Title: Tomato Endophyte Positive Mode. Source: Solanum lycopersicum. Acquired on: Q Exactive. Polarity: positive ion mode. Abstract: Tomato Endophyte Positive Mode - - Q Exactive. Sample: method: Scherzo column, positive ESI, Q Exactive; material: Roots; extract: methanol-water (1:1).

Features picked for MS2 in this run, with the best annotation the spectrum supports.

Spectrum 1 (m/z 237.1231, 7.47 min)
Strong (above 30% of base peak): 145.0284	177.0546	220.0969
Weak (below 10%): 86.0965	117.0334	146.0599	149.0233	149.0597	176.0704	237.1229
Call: Ion C12H17N2O3+, likely [M+H]+ of C12H16N2O3; structure open. Class: Cinnamic acids and derivatives. Estimated probability 0.98.
Candidates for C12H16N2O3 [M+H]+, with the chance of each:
  COc1cc(C=CC(=O)NCCN)ccc1O (in silico) (0.18)
  none of these (0.82)
Peak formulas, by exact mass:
  m/z 117.0334 C8H5O+
  m/z 145.0284 C9H5O2+ (loss of C3H12N2O)
  m/z 149.0233 C8H5O3+ (loss of C4H12N2)
  m/z 177.0546 C10H9O3+ (loss of C2H8N2)
  m/z 220.0969 C12H14NO3+ (loss of NH3)
  m/z 237.1229 precursor

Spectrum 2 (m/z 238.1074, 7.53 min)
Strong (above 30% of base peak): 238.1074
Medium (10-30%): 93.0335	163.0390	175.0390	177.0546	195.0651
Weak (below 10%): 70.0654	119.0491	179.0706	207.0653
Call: Ion C12H16NO4+, likely [M+H]+ of C12H15NO4; structure open. Estimated probability 0.84.
Peak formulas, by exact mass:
  m/z 70.0654 C4H8N+
  m/z 93.0335 C6H5O+
  m/z 119.0491 C8H7O+
  m/z 163.0390 C9H7O3+ (loss of C3H9NO)
  m/z 175.0390 C10H7O3+ (loss of C2H9NO)
  m/z 177.0546 C10H9O3+ (loss of C2H7NO)
  m/z 179.0706 C10H11O3+ (loss of C2H5NO)
  m/z 195.0651 C10H11O4+ (loss of C2H5N)
  m/z 207.0653 C11H11O4+ (loss of CH5N)
  m/z 238.1074 precursor

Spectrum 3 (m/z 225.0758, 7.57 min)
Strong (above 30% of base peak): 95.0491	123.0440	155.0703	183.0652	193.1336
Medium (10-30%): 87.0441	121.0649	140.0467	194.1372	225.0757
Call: Ion C11H13O5+, likely [M+H]+ of C11H12O5; structure open. Estimated probability 0.87.
Candidates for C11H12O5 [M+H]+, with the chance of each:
  COc1cc(C=O)cc(OC)c1OC(C)=O (0.45)
  none of these (0.55)
Peak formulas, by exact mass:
  m/z 87.0441 C4H7O2+
  m/z 95.0491 C6H7O+
  m/z 121.0649 C8H9O+
  m/z 123.0440 C7H7O2+
  m/z 140.0467 C7H8O3+•
  m/z 155.0703 C8H11O3+ (loss of C3H2O2)
  m/z 183.0652 C9H11O4+ (loss of C2H2O)
  m/z 225.0757 precursor

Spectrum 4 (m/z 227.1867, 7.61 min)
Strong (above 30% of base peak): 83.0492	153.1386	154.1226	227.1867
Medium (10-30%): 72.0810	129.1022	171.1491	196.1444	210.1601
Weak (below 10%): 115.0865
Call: Ion C11H23N4O+, likely [M+H]+ of C11H22N4O; structure open. Estimated probability 0.90.
Candidates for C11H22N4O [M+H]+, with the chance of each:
  CC=C(C)C(=O)NCCCCNC(=N)NC (in silico) (0.07)
  CNC(=N)NCCCCNC(=O)C=C(C)C (in silico) (0.05)
  none of these (0.88)
Peak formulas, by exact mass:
  m/z 72.0810 C4H10N+
  m/z 83.0492 C5H7O+
  m/z 115.0865 C5H11N2O+
  m/z 129.1022 C6H13N2O+ (loss of C5H10N2)
  m/z 153.1386 C9H17N2+ (loss of C2H6N2O)
  m/z 154.1226 C9H16NO+ (loss of C2H7N3)
  m/z 171.1491 C9H19N2O+ (loss of C2H4N2)
  m/z 196.1444 C10H18N3O+ (loss of CH5N)
  m/z 210.1601 C11H20N3O+ (loss of NH3)
  m/z 227.1867 precursor

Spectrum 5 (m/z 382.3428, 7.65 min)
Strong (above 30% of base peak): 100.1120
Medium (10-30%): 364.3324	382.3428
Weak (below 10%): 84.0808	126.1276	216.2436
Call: Ion C22H44N3O2+, likely [M+H]+ of C22H43N3O2; structure open. Estimated probability 0.82.
Peak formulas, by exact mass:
  m/z 84.0808 C5H10N+
  m/z 100.1120 C6H14N+
  m/z 126.1276 C8H16N+
  m/z 364.3324 C22H42N3O+ (loss of H2O)
  m/z 382.3428 precursor

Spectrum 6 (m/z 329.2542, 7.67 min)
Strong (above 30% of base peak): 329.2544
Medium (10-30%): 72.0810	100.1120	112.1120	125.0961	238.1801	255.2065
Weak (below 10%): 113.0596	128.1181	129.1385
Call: Best ion formula, uncertain: C16H33N4O3+. Estimated probability 0.89.
Peak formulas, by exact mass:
  m/z 72.0810 C4H10N+
  m/z 100.1120 C6H14N+
  m/z 112.1120 C7H14N+
  m/z 113.0596 C6H9O2+
  m/z 125.0961 C8H13O+
  m/z 128.1181 C6H14N3+
  m/z 129.1385 C7H17N2+
  m/z 238.1801 C14H24NO2+ (loss of C2H9N3O)
  m/z 255.2065 C14H27N2O2+ (loss of C2H6N2O)
  m/z 329.2544 precursor

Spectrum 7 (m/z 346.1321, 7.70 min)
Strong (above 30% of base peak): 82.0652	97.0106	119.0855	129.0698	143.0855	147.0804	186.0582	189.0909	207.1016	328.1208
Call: Ion C15H24NO6S+, likely [M+H]+ of C15H23NO6S; structure open. Estimated probability 0.94.
Peak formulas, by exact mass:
  m/z 82.0652 C5H8N+
  m/z 97.0106 C5H5S+
  m/z 119.0855 C9H11+
  m/z 129.0698 C10H9+
  m/z 143.0855 C11H11+
  m/z 147.0804 C10H11O+
  m/z 186.0582 C8H12NO2S+
  m/z 189.0909 C12H13O2+
  m/z 207.1016 C12H15O3+
  m/z 328.1208 C15H22NO5S+ (loss of H2O)

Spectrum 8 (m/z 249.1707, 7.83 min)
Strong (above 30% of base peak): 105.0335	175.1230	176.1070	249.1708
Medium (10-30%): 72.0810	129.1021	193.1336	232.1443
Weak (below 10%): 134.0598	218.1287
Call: Ion C13H21N4O+, likely [M+H]+ of C13H20N4O; structure open. Class: Benzene and substituted derivatives. Estimated probability 0.94.
Peak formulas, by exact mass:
  m/z 72.0810 C4H10N+
  m/z 105.0335 C7H5O+
  m/z 129.1021 C6H13N2O+
  m/z 134.0598 C8H8NO+
  m/z 175.1230 C11H15N2+ (loss of C2H6N2O)
  m/z 176.1070 C11H14NO+ (loss of C2H7N3)
  m/z 193.1336 C11H17N2O+ (loss of C2H4N2)
  m/z 218.1287 C12H16N3O+ (loss of CH5N)
  m/z 232.1443 C13H18N3O+ (loss of NH3)
  m/z 249.1708 precursor

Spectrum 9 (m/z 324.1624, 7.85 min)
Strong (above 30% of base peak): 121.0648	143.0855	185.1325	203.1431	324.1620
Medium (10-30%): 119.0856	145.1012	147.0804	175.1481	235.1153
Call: Best ion formula, uncertain: C17H26NO3S+. Estimated probability 0.88.
Peak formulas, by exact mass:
  m/z 119.0856 C9H11+
  m/z 121.0648 C8H9O+
  m/z 143.0855 C11H11+
  m/z 145.1012 C11H13+
  m/z 147.0804 C10H11O+
  m/z 175.1481 C13H19+
  m/z 185.1325 C14H17+
  m/z 203.1431 C14H19O+
  m/z 235.1153 C14H19OS+ (loss of C3H7NO2)
  m/z 324.1620 precursor

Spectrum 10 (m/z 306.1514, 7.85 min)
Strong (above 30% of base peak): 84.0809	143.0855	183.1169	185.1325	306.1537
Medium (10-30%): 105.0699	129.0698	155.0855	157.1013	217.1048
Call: Best ion formula, uncertain: C17H24NO2S+. Another ion of the same compound would help confirm this. Estimated probability 0.81.
Peak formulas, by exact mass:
  m/z 84.0809 C5H10N+
  m/z 105.0699 C8H9+
  m/z 129.0698 C10H9+
  m/z 143.0855 C11H11+
  m/z 155.0855 C12H11+
  m/z 157.1013 C12H13+
  m/z 183.1169 C14H15+
  m/z 185.1325 C14H17+
  m/z 217.1048 C14H17S+ (loss of C3H7NO2)
  m/z 306.1537 precursor

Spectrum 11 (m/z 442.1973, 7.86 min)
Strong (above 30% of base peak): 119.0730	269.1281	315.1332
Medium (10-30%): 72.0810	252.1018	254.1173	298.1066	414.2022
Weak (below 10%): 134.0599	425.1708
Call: Ion C23H28N3O6+, likely [M+H]+ of C23H27N3O6; structure open. Class: Carboxylic acids and derivatives. Estimated probability 0.98.
Candidates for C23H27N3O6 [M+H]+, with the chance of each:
  CC(C)C1NC(=O)C(N)Cc2ccc(O)c(c2)Oc2ccc(cc2)CC(C(=O)O)NC1=O (in silico) (0.17)
  none of these (0.83)
Peak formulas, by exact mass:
  m/z 72.0810 C4H10N+
  m/z 119.0730 C8H9N+•
  m/z 134.0599 C8H8NO+
  m/z 252.1018 C16H14NO2+
  m/z 254.1173 C16H16NO2+
  m/z 269.1281 C16H17N2O2+
  m/z 298.1066 C17H16NO4+
  m/z 315.1332 C17H19N2O4+
  m/z 414.2022 C22H28N3O5+ (loss of CO)
  m/z 425.1708 C23H25N2O6+ (loss of NH3)

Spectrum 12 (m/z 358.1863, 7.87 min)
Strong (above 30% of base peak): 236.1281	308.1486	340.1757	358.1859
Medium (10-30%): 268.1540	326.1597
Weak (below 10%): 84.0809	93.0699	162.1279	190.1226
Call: Best ion formula, uncertain: C17H28NO7+. Estimated probability 0.90.
Peak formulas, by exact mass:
  m/z 84.0809 C5H10N+
  m/z 93.0699 C7H9+
  m/z 162.1279 C11H16N+
  m/z 190.1226 C12H16NO+
  m/z 236.1281 C13H18NO3+
  m/z 268.1540 C14H22NO4+ (loss of C3H6O3)
  m/z 308.1486 C16H22NO5+ (loss of CH6O2)
  m/z 326.1597 C16H24NO6+ (loss of CH4O)
  m/z 340.1757 C17H26NO6+ (loss of H2O)
  m/z 358.1859 precursor

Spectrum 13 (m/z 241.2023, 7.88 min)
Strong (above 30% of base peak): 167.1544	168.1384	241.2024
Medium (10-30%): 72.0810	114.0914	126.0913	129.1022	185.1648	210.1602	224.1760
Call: Ion C12H25N4O+, likely [M+H]+ of C12H24N4O; structure open. Estimated probability 0.74.
Peak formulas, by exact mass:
  m/z 72.0810 C4H10N+
  m/z 114.0914 C6H12NO+
  m/z 126.0913 C7H12NO+
  m/z 129.1022 C6H13N2O+
  m/z 167.1544 C10H19N2+ (loss of C2H6N2O)
  m/z 168.1384 C10H18NO+ (loss of C2H7N3)
  m/z 185.1648 C10H21N2O+ (loss of C2H4N2)
  m/z 210.1602 C11H20N3O+ (loss of CH5N)
  m/z 224.1760 C12H22N3O+ (loss of NH3)
  m/z 241.2024 precursor

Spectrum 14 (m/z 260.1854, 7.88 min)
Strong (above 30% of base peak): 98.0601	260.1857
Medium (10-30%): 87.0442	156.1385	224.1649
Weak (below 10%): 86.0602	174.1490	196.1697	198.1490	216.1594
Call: Ion formula C13H26NO4+; adduct and structure open. Class: Carboxylic acids and derivatives. Estimated probability 0.99.
Peak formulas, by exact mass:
  m/z 86.0602 C4H8NO+
  m/z 87.0442 C4H7O2+
  m/z 98.0601 C5H8NO+
  m/z 156.1385 C9H18NO+
  m/z 174.1490 C9H20NO2+ (loss of C4H6O2)
  m/z 196.1697 C12H22NO+ (loss of CH2O2 + H2O)
  m/z 198.1490 C11H20NO2+ (loss of C2H6O2)
  m/z 216.1594 C11H22NO3+ (loss of C2H4O)
  m/z 224.1649 C13H22NO2+ (loss of 2 H2O)
  m/z 260.1857 precursor

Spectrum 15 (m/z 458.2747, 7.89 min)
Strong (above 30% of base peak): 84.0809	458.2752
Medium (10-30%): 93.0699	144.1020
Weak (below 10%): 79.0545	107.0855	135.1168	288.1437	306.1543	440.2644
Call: Best ion formula, uncertain: C23H40NO8+. Estimated probability 0.74.
Peak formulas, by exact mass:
  m/z 84.0809 C5H10N+
  m/z 93.0699 C7H9+
  m/z 107.0855 C8H11+
  m/z 135.1168 C10H15+
  m/z 144.1020 C7H14NO2+
  m/z 306.1543 C13H24NO7+
  m/z 458.2752 precursor

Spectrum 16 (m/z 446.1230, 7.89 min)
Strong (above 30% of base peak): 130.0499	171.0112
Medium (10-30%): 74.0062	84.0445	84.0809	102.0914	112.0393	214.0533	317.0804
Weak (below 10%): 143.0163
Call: Ion C17H24N3O9S+, likely [M+H]+ of C17H23N3O9S; structure open. Class: Carboxylic acids and derivatives. Estimated probability 0.96.
Peak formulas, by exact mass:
  m/z 74.0062 C2H4NS+
  m/z 84.0445 C4H6NO+
  m/z 84.0809 C5H10N+
  m/z 102.0914 C5H12NO+
  m/z 112.0393 C5H6NO2+
  m/z 130.0499 C5H8NO3+
  m/z 143.0163 C6H7O2S+
  m/z 171.0112 C7H7O3S+
  m/z 214.0533 C9H12NO3S+
  m/z 317.0804 C12H17N2O6S+

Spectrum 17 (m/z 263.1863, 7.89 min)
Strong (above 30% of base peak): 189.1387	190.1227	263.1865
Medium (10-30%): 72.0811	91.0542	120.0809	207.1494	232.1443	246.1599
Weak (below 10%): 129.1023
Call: Ion C14H23N4O+, likely [M+H]+ of C14H22N4O; structure open. Class: Benzene and substituted derivatives. Estimated probability 0.83.
Peak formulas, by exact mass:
  m/z 72.0811 C4H10N+
  m/z 91.0542 C7H7+
  m/z 120.0809 C8H10N+
  m/z 129.1023 C6H13N2O+
  m/z 189.1387 C12H17N2+ (loss of C2H6N2O)
  m/z 190.1227 C12H16NO+ (loss of C2H7N3)
  m/z 207.1494 C12H19N2O+ (loss of C2H4N2)
  m/z 232.1443 C13H18N3O+ (loss of CH5N)
  m/z 246.1599 C14H20N3O+ (loss of NH3)
  m/z 263.1865 precursor

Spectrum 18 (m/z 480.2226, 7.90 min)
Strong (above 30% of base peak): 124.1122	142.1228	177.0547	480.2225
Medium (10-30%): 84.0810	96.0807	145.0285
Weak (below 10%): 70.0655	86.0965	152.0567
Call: Ion C24H34NO9+, likely [M+H]+ of C24H33NO9; structure open. Estimated probability 0.92.
Peak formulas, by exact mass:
  m/z 70.0655 C4H8N+
  m/z 84.0810 C5H10N+
  m/z 86.0965 C5H12N+
  m/z 96.0807 C6H10N+
  m/z 124.1122 C8H14N+
  m/z 142.1228 C8H16NO+
  m/z 145.0285 C9H5O2+
  m/z 177.0547 C10H9O3+
  m/z 480.2225 precursor

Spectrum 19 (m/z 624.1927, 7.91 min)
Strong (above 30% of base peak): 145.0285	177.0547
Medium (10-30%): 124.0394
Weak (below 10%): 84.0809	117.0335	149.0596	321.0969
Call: Ion formula C28H34NO15+; adduct and structure open. Estimated probability 0.96.
Peak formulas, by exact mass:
  m/z 117.0335 C8H5O+
  m/z 124.0394 C6H6NO2+
  m/z 145.0285 C9H5O2+
  m/z 177.0547 C10H9O3+
  m/z 321.0969 C16H17O7+

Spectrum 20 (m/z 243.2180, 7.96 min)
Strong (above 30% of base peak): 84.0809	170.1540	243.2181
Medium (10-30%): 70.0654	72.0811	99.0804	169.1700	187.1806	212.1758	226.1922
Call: Ion C12H27N4O+, likely [M+H]+ of C12H26N4O; structure open. Estimated probability 0.79.
Peak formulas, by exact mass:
  m/z 70.0654 C4H8N+
  m/z 72.0811 C4H10N+
  m/z 84.0809 C5H10N+
  m/z 99.0804 C6H11O+
  m/z 169.1700 C10H21N2+ (loss of C2H6N2O)
  m/z 170.1540 C10H20NO+ (loss of C2H7N3)
  m/z 187.1806 C10H23N2O+ (loss of C2H4N2)
  m/z 212.1758 C11H22N3O+ (loss of CH5N)
  m/z 226.1922 C12H24N3O+ (loss of NH3)
  m/z 243.2181 precursor

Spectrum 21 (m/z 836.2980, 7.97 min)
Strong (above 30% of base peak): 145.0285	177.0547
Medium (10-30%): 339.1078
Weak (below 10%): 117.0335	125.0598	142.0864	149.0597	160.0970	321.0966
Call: No annotation.

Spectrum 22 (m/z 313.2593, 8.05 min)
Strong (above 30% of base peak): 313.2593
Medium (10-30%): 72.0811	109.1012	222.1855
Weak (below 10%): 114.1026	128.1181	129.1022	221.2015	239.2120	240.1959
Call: Ion C16H33N4O2+; neutral C16H32N4O2, RDBE 3; structure open.
Peak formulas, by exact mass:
  m/z 72.0811 C4H10N+
  m/z 109.1012 C8H13+
  m/z 114.1026 C5H12N3+
  m/z 128.1181 C6H14N3+
  m/z 129.1022 C6H13N2O+
  m/z 221.2015 C14H25N2+ (loss of C2H8N2O2)
  m/z 222.1855 C14H24NO+ (loss of C2H9N3O)
  m/z 239.2120 C14H27N2O+ (loss of C2H6N2O)
  m/z 240.1959 C14H26NO2+ (loss of C2H7N3)
  m/z 313.2593 precursor

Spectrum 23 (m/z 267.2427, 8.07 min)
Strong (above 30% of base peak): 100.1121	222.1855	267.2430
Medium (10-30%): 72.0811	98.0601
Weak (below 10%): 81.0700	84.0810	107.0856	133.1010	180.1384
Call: Formula only (level 4): ion C16H31N2O+; adduct uncertain.
Peak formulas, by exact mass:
  m/z 72.0811 C4H10N+
  m/z 81.0700 C6H9+
  m/z 98.0601 C5H8NO+
  m/z 100.1121 C6H14N+
  m/z 222.1855 C14H24NO+ (loss of C2H7N)
  m/z 267.2430 precursor

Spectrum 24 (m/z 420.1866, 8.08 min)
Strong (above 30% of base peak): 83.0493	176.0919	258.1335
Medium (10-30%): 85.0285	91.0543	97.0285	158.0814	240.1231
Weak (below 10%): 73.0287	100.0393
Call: Ion formula C18H30NO10+; adduct and structure open. Estimated probability 1.00.
Peak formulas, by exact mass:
  m/z 73.0287 C3H5O2+
  m/z 83.0493 C5H7O+
  m/z 85.0285 C4H5O2+
  m/z 91.0543 C7H7+
  m/z 97.0285 C5H5O2+
  m/z 100.0393 C4H6NO2+
  m/z 158.0814 C7H12NO3+
  m/z 176.0919 C7H14NO4+
  m/z 240.1231 C12H18NO4+
  m/z 258.1335 C12H20NO5+

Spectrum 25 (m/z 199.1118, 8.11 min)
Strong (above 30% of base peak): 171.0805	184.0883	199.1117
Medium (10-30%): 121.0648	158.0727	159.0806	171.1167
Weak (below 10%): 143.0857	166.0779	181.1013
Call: Ion formula C14H15O+; adduct and structure open. Estimated probability 1.00.
Peak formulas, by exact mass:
  m/z 121.0648 C8H9O+ (loss of C6H6)
  m/z 143.0857 C11H11+ (loss of C3H4O)
  m/z 158.0727 C11H10O+•
  m/z 159.0806 C11H11O+ (loss of C3H4)
  m/z 166.0779 C13H10+•
  m/z 171.0805 C12H11O+ (loss of C2H4)
  m/z 171.1167 C13H15+ (loss of CO)
  m/z 181.1013 C14H13+ (loss of H2O)
  m/z 184.0883 C13H12O+•
  m/z 199.1117 precursor

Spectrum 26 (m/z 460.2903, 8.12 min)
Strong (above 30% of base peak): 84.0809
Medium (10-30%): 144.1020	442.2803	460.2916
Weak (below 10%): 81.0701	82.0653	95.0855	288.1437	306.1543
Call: Level 4: C23H41NO8 | [M+H]+.
Peak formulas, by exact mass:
  m/z 81.0701 C6H9+
  m/z 84.0809 C5H10N+
  m/z 144.1020 C7H14NO2+
  m/z 288.1437 C13H22NO6+
  m/z 306.1543 C13H24NO7+
  m/z 442.2803 C23H40NO7+ (loss of H2O)
  m/z 460.2916 precursor

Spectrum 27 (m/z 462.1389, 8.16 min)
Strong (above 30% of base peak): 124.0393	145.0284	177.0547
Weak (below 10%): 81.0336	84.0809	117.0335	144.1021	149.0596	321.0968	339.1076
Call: Ion formula C22H24NO10+; adduct and structure open. Class: Cinnamic acids and derivatives. Estimated probability 0.96.
Peak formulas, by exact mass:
  m/z 81.0336 C5H5O+
  m/z 84.0809 C5H10N+
  m/z 117.0335 C8H5O+
  m/z 124.0393 C6H6NO2+
  m/z 145.0284 C9H5O2+
  m/z 177.0547 C10H9O3+
  m/z 321.0968 C16H17O7+

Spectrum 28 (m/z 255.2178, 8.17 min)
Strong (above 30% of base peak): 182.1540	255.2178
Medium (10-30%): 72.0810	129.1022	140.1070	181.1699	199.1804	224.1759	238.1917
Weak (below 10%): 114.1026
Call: Ion formula C13H27N4O+; adduct and structure open. Estimated probability 0.91.
Peak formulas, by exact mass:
  m/z 72.0810 C4H10N+
  m/z 114.1026 C5H12N3+
  m/z 129.1022 C6H13N2O+
  m/z 140.1070 C8H14NO+
  m/z 181.1699 C11H21N2+ (loss of C2H6N2O)
  m/z 182.1540 C11H20NO+ (loss of C2H7N3)
  m/z 199.1804 C11H23N2O+ (loss of C2H4N2)
  m/z 224.1759 C12H22N3O+ (loss of CH5N)
  m/z 238.1917 C13H24N3O+ (loss of NH3)
  m/z 255.2178 precursor

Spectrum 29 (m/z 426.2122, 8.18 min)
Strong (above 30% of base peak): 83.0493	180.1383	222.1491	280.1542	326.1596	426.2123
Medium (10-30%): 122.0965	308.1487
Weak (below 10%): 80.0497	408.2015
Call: Ion C21H32NO8+, likely [M+H]+ of C21H31NO8; structure open. Estimated probability 0.87.
Peak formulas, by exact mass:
  m/z 80.0497 C5H6N+
  m/z 83.0493 C5H7O+
  m/z 122.0965 C8H12N+
  m/z 180.1383 C11H18NO+
  m/z 222.1491 C13H20NO2+
  m/z 280.1542 C15H22NO4+
  m/z 308.1487 C16H22NO5+
  m/z 326.1596 C16H24NO6+
  m/z 408.2015 C21H30NO7+ (loss of H2O)
  m/z 426.2123 precursor

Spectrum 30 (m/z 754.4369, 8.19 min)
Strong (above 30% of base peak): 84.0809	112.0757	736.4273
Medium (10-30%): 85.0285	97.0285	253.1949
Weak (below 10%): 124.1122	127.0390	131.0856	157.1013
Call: Ion C39H64NO13+, likely [M+H]+ of C39H63NO13; structure open. Class: Steroids and steroid derivatives. Estimated probability 0.99.
Candidates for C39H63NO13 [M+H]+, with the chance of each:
  CC1CNC2(OC3CC4C5CC=C6CC(OC7OC(CO)C(OC8OC(CO)C(O)C(O)C8O)C(O)C7O)CCC6(C)C5CCC4(C)C3C2C)C(O)C1 (in silico) (0.13)
  none of these (0.87)
Peak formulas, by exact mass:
  m/z 84.0809 C5H10N+
  m/z 85.0285 C4H5O2+
  m/z 97.0285 C5H5O2+
  m/z 112.0757 C6H10NO+
  m/z 124.1122 C8H14N+
  m/z 127.0390 C6H7O3+
  m/z 131.0856 C10H11+
  m/z 157.1013 C12H13+
  m/z 253.1949 C19H25+
  m/z 736.4273 C39H62NO12+ (loss of H2O)
